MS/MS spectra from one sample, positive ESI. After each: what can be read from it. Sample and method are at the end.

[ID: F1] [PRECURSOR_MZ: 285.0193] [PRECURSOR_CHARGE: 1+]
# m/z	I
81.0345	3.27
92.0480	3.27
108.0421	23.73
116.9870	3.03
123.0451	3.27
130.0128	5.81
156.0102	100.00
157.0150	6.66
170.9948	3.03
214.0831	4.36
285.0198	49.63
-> Level 3: C10H9ClN4O2S | [M+H]+ | Sulfachloropyridazine or isomer | Nc1ccc(S(=O)(=O)Nc2ccc(Cl)nn2)cc1 Could also be Sulfaclozine (Nc1ccc(S(=O)(=O)Nc2cncc(Cl)n2)cc1). Class: Benzenoids > Benzene and substituted derivatives. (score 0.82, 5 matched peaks). Retention 2.3 min.
Annotated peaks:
  m/z 92.0480 C6H6N+
  m/z 156.0102 C6H6NO2S+
  m/z 285.0198 C10H10ClN4O2S+ (precursor)

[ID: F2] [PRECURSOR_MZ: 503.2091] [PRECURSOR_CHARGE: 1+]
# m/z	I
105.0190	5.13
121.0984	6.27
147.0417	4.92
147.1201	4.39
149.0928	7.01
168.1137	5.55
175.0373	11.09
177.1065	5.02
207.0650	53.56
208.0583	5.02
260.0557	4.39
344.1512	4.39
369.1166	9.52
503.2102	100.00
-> The ion is C21H36NaO12+. Another ion of the same compound would help confirm this. Retention 2.0 min.
Annotated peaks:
  m/z 105.0190 C3H5O4+
  m/z 147.0417 C7H8NaO2+
  m/z 149.0928 C8H14NaO+
  m/z 207.0650 C11H11O4+
  m/z 369.1166 C15H22NaO9+
  m/z 503.2102 C21H36NaO12+ (precursor)

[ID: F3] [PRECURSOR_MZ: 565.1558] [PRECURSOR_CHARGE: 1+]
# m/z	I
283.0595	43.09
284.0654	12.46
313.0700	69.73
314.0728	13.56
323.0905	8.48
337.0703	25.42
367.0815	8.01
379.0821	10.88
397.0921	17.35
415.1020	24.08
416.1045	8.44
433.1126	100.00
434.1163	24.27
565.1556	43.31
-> The ion is C26H29O14+. Retention 2.2 min.
Annotated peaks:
  m/z 283.0595 C16H11O5+
  m/z 313.0700 C17H13O6+
  m/z 323.0905 C19H15O5+
  m/z 337.0703 C19H13O6+
  m/z 367.0815 C20H15O7+
  m/z 379.0821 C14H19O12+
  m/z 397.0921 C21H17O8+
  m/z 415.1020 C21H19O9+
  m/z 433.1126 C21H21O10+
  m/z 565.1556 C26H29O14+ (precursor)

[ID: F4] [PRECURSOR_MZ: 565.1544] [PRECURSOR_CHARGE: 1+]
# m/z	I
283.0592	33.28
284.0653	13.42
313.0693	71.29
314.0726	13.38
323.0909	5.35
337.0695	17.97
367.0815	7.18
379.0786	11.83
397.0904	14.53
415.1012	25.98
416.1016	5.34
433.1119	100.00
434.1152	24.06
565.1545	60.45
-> The ion is C26H29O14+. Retention 2.2 min.
Annotated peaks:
  m/z 283.0592 C16H11O5+
  m/z 313.0693 C17H13O6+
  m/z 323.0909 C19H15O5+
  m/z 337.0695 C19H13O6+
  m/z 367.0815 C20H15O7+
  m/z 397.0904 C21H17O8+
  m/z 415.1012 C21H19O9+
  m/z 433.1119 C21H21O10+
  m/z 565.1545 C26H29O14+ (precursor)

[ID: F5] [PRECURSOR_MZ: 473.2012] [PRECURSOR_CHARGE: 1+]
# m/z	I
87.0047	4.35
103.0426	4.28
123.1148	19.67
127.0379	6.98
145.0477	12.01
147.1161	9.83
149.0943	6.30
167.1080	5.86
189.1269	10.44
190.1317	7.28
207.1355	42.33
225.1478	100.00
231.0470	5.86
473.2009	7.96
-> Ion C22H33O11+, likely [M+H]+ of C22H32O11; structure open. Retention 2.2 min.
Annotated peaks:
  m/z 123.1148 C9H15+
  m/z 127.0379 C6H7O3+
  m/z 145.0477 C6H9O4+
  m/z 147.1161 C11H15+
  m/z 149.0943 C10H13O+
  m/z 189.1269 C13H17O+
  m/z 207.1355 C13H19O2+
  m/z 225.1478 C13H21O3+
  m/z 231.0470 C9H11O7+
  m/z 473.2009 C22H33O11+ (precursor)

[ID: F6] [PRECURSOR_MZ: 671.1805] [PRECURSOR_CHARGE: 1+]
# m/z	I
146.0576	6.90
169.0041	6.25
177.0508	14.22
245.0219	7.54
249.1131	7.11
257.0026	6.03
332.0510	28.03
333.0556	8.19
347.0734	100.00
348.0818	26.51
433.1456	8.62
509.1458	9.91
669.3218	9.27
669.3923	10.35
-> Ion C29H35O18+, likely [M+H]+ of C29H34O18; structure open. Retention 2.3 min.
Annotated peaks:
  m/z 249.1131 C14H17O4+
  m/z 347.0734 C17H15O8+
  m/z 433.1456 C22H25O9+

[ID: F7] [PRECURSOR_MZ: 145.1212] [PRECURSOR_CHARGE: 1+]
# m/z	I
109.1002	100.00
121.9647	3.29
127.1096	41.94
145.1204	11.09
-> Ion C8H17O2+, likely [M+H]+ of C8H16O2; structure open. Retention 2.3 min.
Annotated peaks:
  m/z 109.1002 C8H13+
  m/z 145.1204 C8H17O2+ (precursor)

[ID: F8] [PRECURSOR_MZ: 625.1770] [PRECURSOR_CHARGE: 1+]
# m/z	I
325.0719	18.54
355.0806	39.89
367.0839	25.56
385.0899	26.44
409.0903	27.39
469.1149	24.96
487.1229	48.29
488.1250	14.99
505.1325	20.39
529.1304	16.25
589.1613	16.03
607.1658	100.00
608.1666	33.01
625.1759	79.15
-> The ion is C28H33O16+. Retention 1.9 min.
Annotated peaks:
  m/z 325.0719 C18H13O6+
  m/z 355.0806 C19H15O7+
  m/z 367.0839 C13H19O12+
  m/z 385.0899 C20H17O8+
  m/z 469.1149 C17H25O15+
  m/z 505.1325 C24H25O12+
  m/z 529.1304 C26H25O12+
  m/z 607.1658 C28H31O15+
  m/z 625.1759 C28H33O16+ (precursor)

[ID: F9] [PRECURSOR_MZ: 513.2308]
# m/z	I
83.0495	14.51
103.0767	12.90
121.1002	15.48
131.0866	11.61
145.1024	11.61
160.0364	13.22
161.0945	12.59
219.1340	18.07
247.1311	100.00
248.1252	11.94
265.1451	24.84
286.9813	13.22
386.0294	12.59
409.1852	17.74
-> No annotation. Retention 2.4 min.

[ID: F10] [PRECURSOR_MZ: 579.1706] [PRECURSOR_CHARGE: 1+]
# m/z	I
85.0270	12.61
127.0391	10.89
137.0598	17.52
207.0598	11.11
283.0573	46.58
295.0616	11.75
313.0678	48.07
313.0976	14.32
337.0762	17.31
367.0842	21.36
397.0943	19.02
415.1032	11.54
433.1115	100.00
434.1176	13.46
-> [M+H]+ of C27H30O14: Vitexin-2''-O-rhamnoside, CC1OC(OC2C(c3c(O)cc(O)c4c(=O)cc(-c5ccc(O)cc5)oc34)OC(CO)C(O)C2O)C(O)C(O)C1O, or an isomer much like it. Retention 2.3 min.
Possible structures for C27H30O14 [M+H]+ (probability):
  Vitexin-2''-O-rhamnoside, CC1OC(OC2C(c3c(O)cc(O)c4c(=O)cc(-c5ccc(O)cc5)oc34)OC(CO)C(O)C2O)C(O)C(O)C1O: 0.16
  isovitexin 2''-O-rhamnoside, CC1OC(OC2C(c3c(O)cc4oc(-c5ccc(O)cc5)cc(=O)c4c3O)OC(CO)C(O)C2O)C(O)C(O)C1O: 0.06
  CC1OC(Oc2ccccc2-c2cc(=O)c3c(O)cc(O)c(C4OC(CO)C(O)C(O)C4O)c3o2)C(O)C(O)C1O: 0.03
  none of these: 0.75
Annotated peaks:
  m/z 85.0270 C4H5O2+
  m/z 127.0391 C6H7O3+
  m/z 137.0598 C8H9O2+
  m/z 283.0573 C16H11O5+
  m/z 295.0616 C17H11O5+
  m/z 313.0678 C17H13O6+
  m/z 313.0976 C25H13+
  m/z 337.0762 C12H17O11+
  m/z 367.0842 C13H19O12+
  m/z 397.0943 C14H21O13+
  m/z 433.1115 C21H21O10+

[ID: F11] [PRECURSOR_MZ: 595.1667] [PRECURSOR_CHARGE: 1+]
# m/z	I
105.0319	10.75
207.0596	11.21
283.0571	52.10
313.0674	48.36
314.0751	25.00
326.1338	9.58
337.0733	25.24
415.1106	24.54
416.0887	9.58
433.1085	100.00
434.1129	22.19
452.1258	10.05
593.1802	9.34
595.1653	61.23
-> The ion is C27H31O15+. Retention 2.2 min.
Annotated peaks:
  m/z 105.0319 C7H5O+
  m/z 283.0571 C16H11O5+
  m/z 313.0674 C17H13O6+
  m/z 337.0733 C12H17O11+
  m/z 415.1106 C14H23O14+
  m/z 433.1085 C21H21O10+
  m/z 595.1653 C27H31O15+ (precursor)

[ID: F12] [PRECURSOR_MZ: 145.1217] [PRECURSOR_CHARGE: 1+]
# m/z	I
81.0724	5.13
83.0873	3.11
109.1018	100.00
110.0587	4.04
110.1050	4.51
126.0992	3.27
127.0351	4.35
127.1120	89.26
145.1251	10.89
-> Ion C8H17O2+, likely [M+H]+ of C8H16O2; structure open. Retention 2.0 min.
Possible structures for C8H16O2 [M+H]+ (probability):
  Tetrahydro-2,5-dimethyl-2H-pyranmethanol, CC1CCC(C)(CO)OC1: 0.13
  none of these: 0.87
Annotated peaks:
  m/z 109.1018 C8H13+
  m/z 127.1120 C8H15O+

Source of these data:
Organism or sample type: Citrus sinensis
MS platform: maXis 4G
Sample metadata: extract: ethanol (100%); material: leaf
Study: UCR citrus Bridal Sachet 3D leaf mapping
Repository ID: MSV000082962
